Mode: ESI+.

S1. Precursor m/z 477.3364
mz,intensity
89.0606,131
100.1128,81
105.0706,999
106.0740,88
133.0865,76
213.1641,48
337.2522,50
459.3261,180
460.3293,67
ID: Tentative composition C32H45O3+. Estimated probability 0.78. Observed at 15.6 min.
Peak formulas, by exact mass: 105.0706: C8H9+; 213.1641: C16H21+; 337.2522: C24H33O+ (C8H12O2 lost); 459.3261: C32H43O2+ (H2O lost)

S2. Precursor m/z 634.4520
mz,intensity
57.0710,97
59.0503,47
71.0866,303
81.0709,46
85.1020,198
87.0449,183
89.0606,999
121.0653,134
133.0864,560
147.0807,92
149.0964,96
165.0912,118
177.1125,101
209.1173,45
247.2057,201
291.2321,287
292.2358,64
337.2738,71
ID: Formula C33H60O10, ion [M+NH4]+. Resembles Nonoxynol-9 (CCCCCCCCCc1ccc(OCCOCCOCCOCCOCCOCCOCCOCCOCCO)cc1) but not peak for peak; possibly an isomer. Observed at 15.4 min.
Peak formulas, by exact mass: 57.0710: C4H9+; 71.0866: C5H11+; 85.1020: C6H13+; 87.0449: C4H7O2+; 89.0606: C4H9O2+; 121.0653: C8H9O+; 133.0864: C6H13O3+; 147.0807: C10H11O+; 149.0964: C10H13O+; 165.0912: C10H13O2+; 177.1125: C8H17O4+; 209.1173: C12H17O3+; 247.2057: C17H27O+; 291.2321: C19H31O2+

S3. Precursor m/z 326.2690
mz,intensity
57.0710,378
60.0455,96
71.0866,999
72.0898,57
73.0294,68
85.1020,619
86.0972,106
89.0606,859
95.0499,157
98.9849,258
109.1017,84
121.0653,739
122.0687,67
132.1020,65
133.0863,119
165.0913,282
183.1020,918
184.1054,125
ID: C19H36NO3+; most likely C19H32O3 as [M+NH4]+. No structure assigned. Estimated probability 0.93. Observed at 15.7 min.
Peak formulas, by exact mass: 57.0710: C4H9+; 71.0866: C5H11+; 73.0294: C3H5O2+; 85.1020: C6H13+; 95.0499: C6H7O+; 109.1017: C8H13+; 121.0653: C8H9O+; 165.0913: C10H13O2+ (C9H23NO lost); 183.1020: C10H15O3+ (C9H21N lost)
Possible structures for C19H32O3 [M+NH4]+ (probability): 2-[2-[4-(2-methyloctan-2-yl)phenoxy]ethoxy]ethanol, CCCCCCC(C)(C)c1ccc(OCCOCCO)cc1, p=0.13; 2-[2-[4-(3,6-dimethylheptan-3-yl)phenoxy]ethoxy]ethanol, CCC(C)(CCC(C)C)c1ccc(OCCOCCO)cc1, p=0.05; 2-[2-(4-nonan-2-ylphenoxy)ethoxy]ethanol, CCCCCCCC(C)c1ccc(OCCOCCO)cc1, p=0.04; not listed, p=0.78

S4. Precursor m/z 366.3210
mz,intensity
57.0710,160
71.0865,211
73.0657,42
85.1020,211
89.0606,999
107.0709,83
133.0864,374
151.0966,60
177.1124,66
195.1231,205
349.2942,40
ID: C19H44NO5+; most likely C19H40O5 as [M+NH4]+. No structure assigned. Class: Organooxygen compounds. Estimated probability 0.99. Observed at 15.4 min.
Peak formulas, by exact mass: 57.0710: C4H9+; 71.0865: C5H11+; 73.0657: C4H9O+; 85.1020: C6H13+; 107.0709: C4H11O3+; 151.0966: C6H15O4+; 195.1231: C8H19O5+ (C11H25N lost); 349.2942: C19H41O5+ (NH3 lost)
Possible structures for C19H40O5 [M+NH4]+ (probability): 2-[2-[2-(2-undecoxyethoxy)ethoxy]ethoxy]ethanol, CCCCCCCCCCCOCCOCCOCCOCCO, p=0.50; 2-[2-[2-[2-(9-methyldecoxy)ethoxy]ethoxy]ethoxy]ethanol, CC(C)CCCCCCCCOCCOCCOCCOCCO, p=0.04; not listed, p=0.46

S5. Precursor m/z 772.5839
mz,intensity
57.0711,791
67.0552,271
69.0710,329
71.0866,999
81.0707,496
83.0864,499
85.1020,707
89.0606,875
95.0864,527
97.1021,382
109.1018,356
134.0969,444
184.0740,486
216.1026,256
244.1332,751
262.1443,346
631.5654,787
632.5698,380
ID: The ion is C43H83NO8P+. Class: Glycerophospholipids. Estimated probability 0.92. Observed at 15.6 min.
Peak formulas, by exact mass: 57.0711: C4H9+; 67.0552: C5H7+; 69.0710: C5H9+; 71.0866: C5H11+; 81.0707: C6H9+; 83.0864: C6H11+; 85.1020: C6H13+; 95.0864: C7H11+; 97.1021: C7H13+; 109.1018: C8H13+; 134.0969: C9H12N+; 184.0740: C5H15NO4P+; 216.1026: C13H14NO2+; 244.1332: C15H18NO2+; 262.1443: C15H20NO3+; 631.5654: C41H75O4+ (C2H8NO4P lost)

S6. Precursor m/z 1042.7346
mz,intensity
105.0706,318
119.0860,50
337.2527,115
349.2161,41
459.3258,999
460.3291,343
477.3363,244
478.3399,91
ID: C64H100NO10+; most likely C32H48O5 as [2M+NH4]+. No structure assigned. Class: Steroids and steroid derivatives. This ion alone may not settle the call. Estimated probability 0.92. Observed at 15.7 min.
Peak formulas, by exact mass: 105.0706: C8H9+; 119.0860: C9H11+; 337.2527: C24H33O+; 349.2161: C24H29O2+; 459.3258: C32H43O2+; 477.3363: C32H45O3+

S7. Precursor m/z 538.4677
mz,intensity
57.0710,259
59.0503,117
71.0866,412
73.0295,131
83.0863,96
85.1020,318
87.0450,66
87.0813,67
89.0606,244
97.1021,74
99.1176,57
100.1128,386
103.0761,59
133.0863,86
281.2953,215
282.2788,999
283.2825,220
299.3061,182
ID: The ion is C29H64NO7+. Estimated probability 0.94. Observed at 15.5 min.
Peak formulas, by exact mass: 57.0710: C4H9+; 59.0503: C3H7O+; 71.0866: C5H11+; 73.0295: C3H5O2+; 83.0863: C6H11+; 85.1020: C6H13+; 87.0450: C4H7O2+; 87.0813: C5H11O+; 97.1021: C7H13+; 99.1176: C7H15+; 103.0761: C5H11O2+; 282.2788: C18H36NO+

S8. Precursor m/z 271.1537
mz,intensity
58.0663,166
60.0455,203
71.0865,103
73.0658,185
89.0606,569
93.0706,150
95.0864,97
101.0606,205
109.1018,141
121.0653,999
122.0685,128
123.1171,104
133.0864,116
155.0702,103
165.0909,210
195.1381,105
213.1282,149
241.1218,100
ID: C14H23O5+; most likely C14H22O5 as [M+H]+. No structure assigned. Estimated probability 0.94. Observed at 15.6 min.
Peak formulas, by exact mass: 71.0865: C5H11+; 73.0658: C4H9O+ (C10H14O4 lost); 89.0606: C4H9O2+ (C10H14O3 lost); 93.0706: C7H9+ (C7H14O5 lost); 95.0864: C7H11+ (C7H12O5 lost); 101.0606: C5H9O2+ (C9H14O3 lost); 109.1018: C8H13+ (C6H10O5 lost); 121.0653: C8H9O+ (C6H14O4 lost); 123.1171: C9H15+ (C5H8O5 lost); 133.0864: C6H13O3+ (C8H10O2 lost); 155.0702: C8H11O3+ (C6H12O2 lost); 165.0909: C10H13O2+ (C4H10O3 lost); 195.1381: C12H19O2+ (C2H4O3 lost)

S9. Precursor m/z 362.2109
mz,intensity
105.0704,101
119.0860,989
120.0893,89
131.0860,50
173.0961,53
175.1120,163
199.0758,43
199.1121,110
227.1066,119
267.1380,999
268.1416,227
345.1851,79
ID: C24H28NO2+; most likely C24H24O2 as [M+NH4]+. No structure assigned. Estimated probability 0.96. Observed at 15.5 min.
Peak formulas, by exact mass: 105.0704: C8H9+; 119.0860: C9H11+; 131.0860: C10H11+; 173.0961: C12H13O+ (C12H15NO lost); 175.1120: C12H15O+ (C12H13NO lost); 199.0758: C13H11O2+ (C11H17N lost); 199.1121: C14H15O+ (C10H13NO lost); 227.1066: C15H15O2+ (C9H13N lost); 267.1380: C18H19O2+ (C6H9N lost); 345.1851: C24H25O2+ (NH3 lost)

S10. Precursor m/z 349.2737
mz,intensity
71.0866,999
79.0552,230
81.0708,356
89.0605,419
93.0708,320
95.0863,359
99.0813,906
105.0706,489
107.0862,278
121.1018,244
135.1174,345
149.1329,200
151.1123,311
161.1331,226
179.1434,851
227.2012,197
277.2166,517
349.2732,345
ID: The ion is C22H37O3+. Estimated probability 1.00. Observed at 15.5 min.
Peak formulas, by exact mass: 71.0866: C5H11+; 79.0552: C6H7+; 81.0708: C6H9+; 93.0708: C7H9+; 95.0863: C7H11+; 99.0813: C6H11O+; 105.0706: C8H9+; 107.0862: C8H11+; 121.1018: C9H13+; 135.1174: C10H15+; 149.1329: C11H17+; 151.1123: C10H15O+ (C12H22O2 lost); 161.1331: C12H17+ (C10H20O3 lost); 179.1434: C12H19O+ (C10H18O2 lost); 227.2012: C14H27O2+ (C8H10O lost); 277.2166: C18H29O2+ (C4H8O lost); 349.2732: C22H37O3+ (precursor)

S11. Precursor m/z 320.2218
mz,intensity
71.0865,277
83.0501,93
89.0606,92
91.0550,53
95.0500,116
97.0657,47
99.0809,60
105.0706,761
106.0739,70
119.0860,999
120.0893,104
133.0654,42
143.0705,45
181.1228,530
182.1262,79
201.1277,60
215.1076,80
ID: C19H30NO3+; most likely C19H26O3 as [M+NH4]+. No structure assigned. Estimated probability 0.97. Observed at 15.6 min.
Peak formulas, by exact mass: 71.0865: C5H11+; 83.0501: C5H7O+; 91.0550: C7H7+; 95.0500: C6H7O+; 97.0657: C6H9O+; 99.0809: C6H11O+; 105.0706: C8H9+; 119.0860: C9H11+; 133.0654: C9H9O+ (C10H21NO2 lost); 143.0705: C7H11O3+ (C12H19N lost); 181.1228: C11H17O2+ (C8H13NO lost); 201.1277: C14H17O+ (C5H13NO2 lost)

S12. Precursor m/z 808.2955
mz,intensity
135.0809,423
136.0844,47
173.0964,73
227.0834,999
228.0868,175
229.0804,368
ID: Unknown. Observed at 15.4 min.

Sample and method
Organism: Fusarium fujikuroi
Instrument: Q Exactive
Material: culture extract
Medium: low-nitrogen ICI medium (6 mM NH4NO3)
Treatment: unconditioned medium control
Project: Fusarium
